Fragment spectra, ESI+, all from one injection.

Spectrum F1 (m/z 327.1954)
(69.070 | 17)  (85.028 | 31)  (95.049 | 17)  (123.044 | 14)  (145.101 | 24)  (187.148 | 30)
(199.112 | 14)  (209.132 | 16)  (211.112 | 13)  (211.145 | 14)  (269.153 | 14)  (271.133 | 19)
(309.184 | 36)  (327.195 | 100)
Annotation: Composition C21H27O3+; not identified further. Eluted at 4.0 min.
Annotated peaks: m/z 69.070 C5H9+; m/z 85.028 C4H5O2+; m/z 95.049 C6H7O+; m/z 123.044 C7H7O2+; m/z 145.101 C11H13+; m/z 187.148 C14H19+; m/z 199.112 C14H15O+; m/z 209.132 C16H17+; m/z 211.112 C15H15O+; m/z 269.153 C18H21O2+ (loss of C3H6O); m/z 271.133 C17H19O3+ (loss of C4H8); m/z 309.184 C21H25O2+ (loss of H2O); m/z 327.195 C21H27O3+ precursor

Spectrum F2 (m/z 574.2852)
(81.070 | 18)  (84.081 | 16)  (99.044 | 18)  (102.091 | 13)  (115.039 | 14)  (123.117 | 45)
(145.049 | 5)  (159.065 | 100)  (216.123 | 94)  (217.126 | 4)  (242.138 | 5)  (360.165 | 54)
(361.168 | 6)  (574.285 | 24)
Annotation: Best ion formula, uncertain: C27H44NO12+. Eluted at 4.0 min.
Annotated peaks: m/z 81.070 C6H9+; m/z 84.081 C5H10N+; m/z 99.044 C5H7O2+; m/z 102.091 C5H12NO+; m/z 115.039 C5H7O3+; m/z 123.117 C9H15+; m/z 145.049 C6H9O4+; m/z 159.065 C7H11O4+; m/z 216.123 C10H18NO4+; m/z 242.138 C12H20NO4+; m/z 360.165 C16H26NO8+; m/z 574.285 C27H44NO12+ precursor

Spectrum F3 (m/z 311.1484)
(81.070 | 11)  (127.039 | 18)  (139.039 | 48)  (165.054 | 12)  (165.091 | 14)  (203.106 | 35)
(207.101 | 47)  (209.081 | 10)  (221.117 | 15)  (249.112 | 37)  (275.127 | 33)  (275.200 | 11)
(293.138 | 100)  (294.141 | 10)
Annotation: C16H23O6+; most likely C16H22O6 as [M+H]+. No structure assigned. Eluted at 4.0 min.
Chance of each structure for C16H22O6 [M+H]+: O=C(O)CCCCCCCCC(=O)c1c(O)cc(O)cc1O (in silico), p=0.09; Cc1cc(O)c(C(=O)CCCCCCCCC(=O)O)c(=O)o1 (in silico), p=0.03; not listed, p=0.88
Annotated peaks: m/z 81.070 C6H9+; m/z 127.039 C6H7O3+; m/z 139.039 C7H7O3+; m/z 165.054 C9H9O3+; m/z 165.091 C10H13O2+; m/z 203.106 C13H15O2+; m/z 207.101 C12H15O3+; m/z 209.081 C11H13O4+; m/z 221.117 C13H17O3+ (loss of C3H6O3); m/z 249.112 C14H17O4+ (loss of C2H6O2); m/z 275.127 C16H19O4+ (loss of 2 H2O); m/z 293.138 C16H21O5+ (loss of H2O)

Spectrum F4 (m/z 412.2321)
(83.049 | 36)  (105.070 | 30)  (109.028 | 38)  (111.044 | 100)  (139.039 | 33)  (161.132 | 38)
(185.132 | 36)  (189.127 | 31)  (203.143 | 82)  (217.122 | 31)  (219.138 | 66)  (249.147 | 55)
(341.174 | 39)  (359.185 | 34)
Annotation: C21H34NO7+; most likely C21H30O7 as [M+NH4]+. No structure assigned. Eluted at 4.1 min.
Annotated peaks: m/z 83.049 C5H7O+; m/z 105.070 C8H9+; m/z 109.028 C6H5O2+; m/z 111.044 C6H7O2+; m/z 139.039 C7H7O3+; m/z 161.132 C12H17+; m/z 185.132 C14H17+; m/z 189.127 C13H17O+; m/z 203.143 C14H19O+; m/z 217.122 C14H17O2+; m/z 219.138 C14H19O2+; m/z 249.147 C15H21O3+; m/z 341.174 C21H25O4+ (loss of H9NO3); m/z 359.185 C21H27O5+ (loss of 2 H2O + NH3)

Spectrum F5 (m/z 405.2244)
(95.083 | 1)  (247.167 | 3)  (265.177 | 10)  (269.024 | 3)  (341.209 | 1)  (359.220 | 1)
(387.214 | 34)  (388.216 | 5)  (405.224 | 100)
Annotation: C21H34NaO6+; most likely C21H34O6 as [M+Na]+. No structure assigned. Class: Prenol lipids. Eluted at 4.0 min.
Annotated peaks: m/z 247.167 C14H24NaO2+; m/z 265.177 C14H26NaO3+; m/z 387.214 C21H32NaO5+ (loss of H2O); m/z 405.224 C21H34NaO6+ precursor

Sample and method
Source: Alternaria
Mass spectrometer: Q Exactive
Sample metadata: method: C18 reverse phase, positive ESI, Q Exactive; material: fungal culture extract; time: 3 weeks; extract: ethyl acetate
Study: Chemical and Genetic Fungal Diversity
